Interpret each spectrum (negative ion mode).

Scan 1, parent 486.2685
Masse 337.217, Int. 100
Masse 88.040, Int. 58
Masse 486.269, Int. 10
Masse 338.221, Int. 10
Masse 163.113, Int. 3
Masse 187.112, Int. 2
Unknown. Energy setting: 27.5.

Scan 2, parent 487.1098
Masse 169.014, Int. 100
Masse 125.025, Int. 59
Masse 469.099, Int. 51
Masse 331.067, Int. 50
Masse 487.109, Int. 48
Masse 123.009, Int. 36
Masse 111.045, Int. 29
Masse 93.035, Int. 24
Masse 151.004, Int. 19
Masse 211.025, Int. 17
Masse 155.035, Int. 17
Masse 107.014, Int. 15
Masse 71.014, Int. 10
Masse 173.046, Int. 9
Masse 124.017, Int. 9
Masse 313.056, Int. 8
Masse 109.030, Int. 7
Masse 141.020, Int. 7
C20H23O14-; most likely C20H24O14 as [M-H]-. No structure assigned. Estimated probability 0.99. Energy setting: 27.5.
Peak formulas, by exact mass: m/z 71.014 C3H3O2-; m/z 93.035 C6H5O-; m/z 109.030 C6H5O2-; m/z 111.045 C6H7O2-; m/z 125.025 C6H5O3-; m/z 141.020 C6H5O4-; m/z 155.035 C7H7O4-; m/z 169.014 C7H5O5-; m/z 173.046 C7H9O5-; m/z 211.025 C9H7O6-; m/z 313.056 C13H13O9-; m/z 331.067 C13H15O10-; m/z 469.099 C20H21O13- (loss of H2O); m/z 487.109 C20H23O14- (precursor)

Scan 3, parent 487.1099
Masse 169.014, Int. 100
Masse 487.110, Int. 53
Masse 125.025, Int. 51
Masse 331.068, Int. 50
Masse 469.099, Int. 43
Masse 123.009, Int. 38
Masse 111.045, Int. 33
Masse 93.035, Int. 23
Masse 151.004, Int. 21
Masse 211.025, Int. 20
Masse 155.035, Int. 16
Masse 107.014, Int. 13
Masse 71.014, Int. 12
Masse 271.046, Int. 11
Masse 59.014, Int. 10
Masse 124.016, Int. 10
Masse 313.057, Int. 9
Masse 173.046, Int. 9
C20H23O14-; most likely C20H24O14 as [M-H]-. No structure assigned. Estimated probability 0.99. Energy setting: 27.5.
Peak formulas, by exact mass: m/z 59.014 C2H3O2-; m/z 71.014 C3H3O2-; m/z 93.035 C6H5O-; m/z 111.045 C6H7O2-; m/z 125.025 C6H5O3-; m/z 155.035 C7H7O4-; m/z 169.014 C7H5O5-; m/z 173.046 C7H9O5-; m/z 211.025 C9H7O6-; m/z 271.046 C11H11O8-; m/z 313.057 C13H13O9-; m/z 331.068 C13H15O10-; m/z 469.099 C20H21O13- (loss of H2O); m/z 487.110 C20H23O14- (precursor)

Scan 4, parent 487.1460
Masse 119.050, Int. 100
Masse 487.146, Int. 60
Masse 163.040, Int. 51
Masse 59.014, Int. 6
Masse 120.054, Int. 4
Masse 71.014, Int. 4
C21H27O13-; most likely C21H28O13 as [M-H]-. No structure assigned. Likely class: Organooxygen compounds. Estimated probability 0.99. Energy setting: 27.5.
Peak formulas, by exact mass: m/z 59.014 C2H3O2-; m/z 119.050 C8H7O-; m/z 163.040 C9H7O3-; m/z 487.146 C21H27O13- (precursor)

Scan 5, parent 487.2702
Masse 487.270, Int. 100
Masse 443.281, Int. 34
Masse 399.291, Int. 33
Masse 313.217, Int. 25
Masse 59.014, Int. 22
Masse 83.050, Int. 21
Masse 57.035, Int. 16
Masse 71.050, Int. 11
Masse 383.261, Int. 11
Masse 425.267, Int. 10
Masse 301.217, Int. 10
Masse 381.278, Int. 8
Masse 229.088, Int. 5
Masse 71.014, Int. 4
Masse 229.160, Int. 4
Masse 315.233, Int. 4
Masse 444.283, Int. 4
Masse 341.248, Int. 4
C28H39O7-; most likely C28H40O7 as [M-H]-. No structure assigned. Estimated probability 0.98. Energy setting: 27.5.
Peak formulas, by exact mass: m/z 57.035 C3H5O-; m/z 59.014 C2H3O2-; m/z 71.014 C3H3O2-; m/z 71.050 C4H7O-; m/z 83.050 C5H7O-; m/z 229.088 C14H13O3-; m/z 229.160 C16H21O-; m/z 301.217 C20H29O2-; m/z 313.217 C21H29O2-; m/z 315.233 C21H31O2-; m/z 383.261 C25H35O3-; m/z 399.291 C26H39O3- (loss of C2O4); m/z 443.281 C27H39O5- (loss of CO2); m/z 487.270 C28H39O7- (precursor)

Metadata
Study organism: Stachyurus yunnanensis
Mass spectrometer: Q Exactive
Dataset: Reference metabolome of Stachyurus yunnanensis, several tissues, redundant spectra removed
